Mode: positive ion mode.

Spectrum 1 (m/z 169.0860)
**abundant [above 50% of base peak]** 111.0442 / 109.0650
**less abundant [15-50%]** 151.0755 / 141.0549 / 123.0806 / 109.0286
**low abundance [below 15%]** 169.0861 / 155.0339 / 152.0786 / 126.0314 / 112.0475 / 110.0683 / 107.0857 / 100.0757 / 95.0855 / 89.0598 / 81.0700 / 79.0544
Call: The ion is C9H13O3+. Confidence 1.00. RT = 1.9 min.
Peaks:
  79.0544 = C6H7+ (loss of C3H6O3)
  81.0700 = C6H9+ (loss of C3H4O3)
  89.0598 = C4H9O2+ (loss of C5H4O)
  95.0855 = C7H11+ (loss of C2H2O3)
  107.0857 = C8H11+ (loss of CH2O3)
  109.0286 = C6H5O2+ (loss of C3H8O)
  109.0650 = C7H9O+ (loss of C2H4O2)
  111.0442 = C6H7O2+ (loss of C3H6O)
  123.0806 = C8H11O+ (loss of CH2O2)
  141.0549 = C7H9O3+ (loss of C2H4)
  151.0755 = C9H11O2+ (loss of H2O)
  169.0861 = precursor

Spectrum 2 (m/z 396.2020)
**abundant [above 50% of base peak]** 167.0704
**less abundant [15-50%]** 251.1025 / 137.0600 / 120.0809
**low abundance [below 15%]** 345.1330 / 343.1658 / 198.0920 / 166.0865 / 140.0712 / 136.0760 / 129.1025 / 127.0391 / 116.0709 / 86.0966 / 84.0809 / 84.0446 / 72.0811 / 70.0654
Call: Ion C20H30NO7+, likely [M+NH4]+ of C20H26O7; structure open. Confidence 0.92. RT = 1.9 min.
Peaks:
  127.0391 = C6H7O3+
  137.0600 = C8H9O2+
  166.0865 = C9H12NO2+
  167.0704 = C9H11O3+

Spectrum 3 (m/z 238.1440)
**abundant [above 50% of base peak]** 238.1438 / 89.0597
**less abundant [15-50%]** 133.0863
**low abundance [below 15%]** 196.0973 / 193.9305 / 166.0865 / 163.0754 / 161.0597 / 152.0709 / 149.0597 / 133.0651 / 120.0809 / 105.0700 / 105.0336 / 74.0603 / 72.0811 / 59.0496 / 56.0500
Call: Ion C13H20NO3+, likely [M+H]+ of C13H19NO3; structure open. Confidence 0.98. RT = 1.9 min.
Peaks:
  56.0500 = C3H6N+ (loss of C10H14O3)
  59.0496 = C3H7O+ (loss of C10H13NO2)
  72.0811 = C4H10N+ (loss of C9H10O3)
  74.0603 = C3H8NO+ (loss of C10H12O2)
  105.0336 = C7H5O+ (loss of C6H15NO2)
  105.0700 = C8H9+ (loss of C5H11NO3)
  120.0809 = C8H10N+ (loss of C5H10O3)
  133.0651 = C9H9O+ (loss of C4H11NO2)
  149.0597 = C9H9O2+ (loss of C4H11NO)
  152.0709 = C8H10NO2+ (loss of C5H10O)
  161.0597 = C10H9O2+ (loss of C3H11NO)
  163.0754 = C10H11O2+ (loss of C3H9NO)
  166.0865 = C9H12NO2+ (loss of C4H8O)
  196.0973 = C10H14NO3+ (loss of C3H6)
  238.1438 = precursor
Chance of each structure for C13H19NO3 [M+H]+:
  2-[2-hydroxy-3-(propan-2-ylamino)propoxy]benzaldehyde, CC(C)NCC(O)COc1ccccc1C=O: 21%
  3-[2-hydroxy-3-(propan-2-ylamino)propoxy]benzaldehyde, CC(C)NCC(O)COc1cccc(C=O)c1: 20%
  something else: 59%

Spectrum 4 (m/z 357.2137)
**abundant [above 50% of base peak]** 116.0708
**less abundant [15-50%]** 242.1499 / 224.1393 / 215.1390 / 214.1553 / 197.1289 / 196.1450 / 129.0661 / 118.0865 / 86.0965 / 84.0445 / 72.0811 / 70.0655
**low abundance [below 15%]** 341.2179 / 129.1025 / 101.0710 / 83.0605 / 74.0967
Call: Ion C16H29N4O5+, likely [M+H]+ of C16H28N4O5; structure open. Class: Carboxylic acids and derivatives. Confidence 0.96. RT = 1.9 min.
Peaks:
  70.0655 = C4H8N+
  72.0811 = C4H10N+
  74.0967 = C4H12N+
  83.0605 = C4H7N2+
  84.0445 = C4H6NO+
  86.0965 = C5H12N+
  101.0710 = C4H9N2O+
  116.0708 = C5H10NO2+
  118.0865 = C5H12NO2+
  129.0661 = C5H9N2O2+
  129.1025 = C6H13N2O+
  196.1450 = C10H18N3O+ (loss of C6H11NO4)
  197.1289 = C10H17N2O2+ (loss of C6H12N2O3)
  214.1553 = C10H20N3O2+ (loss of C6H9NO3)
  215.1390 = C10H19N2O3+ (loss of C6H10N2O2)
  224.1393 = C11H18N3O2+ (loss of C5H11NO3)
  242.1499 = C11H20N3O3+ (loss of C5H9NO2)
Chance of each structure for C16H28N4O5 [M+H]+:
  Gln-Ile-Pro, CCC(C)C(NC(=O)C(N)CCC(N)=O)C(=O)N1CCCC1C(=O)O: 14%
  Gln-Leu-Pro, CC(C)CC(NC(=O)C(N)CCC(N)=O)C(=O)N1CCCC1C(=O)O: 8%
  something else: 78%

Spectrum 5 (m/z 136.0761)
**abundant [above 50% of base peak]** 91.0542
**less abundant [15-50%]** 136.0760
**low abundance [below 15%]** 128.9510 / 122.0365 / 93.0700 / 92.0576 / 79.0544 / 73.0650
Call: The ion is C8H10NO+. Class: Benzene and substituted derivatives. Confidence 0.99. RT = 1.9 min.
Peaks:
  91.0542 = C7H7+ (loss of CH3NO)
  93.0700 = C7H9+ (loss of HNCO)
  136.0760 = precursor

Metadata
Species: Homo sapiens
Instrument: Q Exactive
Study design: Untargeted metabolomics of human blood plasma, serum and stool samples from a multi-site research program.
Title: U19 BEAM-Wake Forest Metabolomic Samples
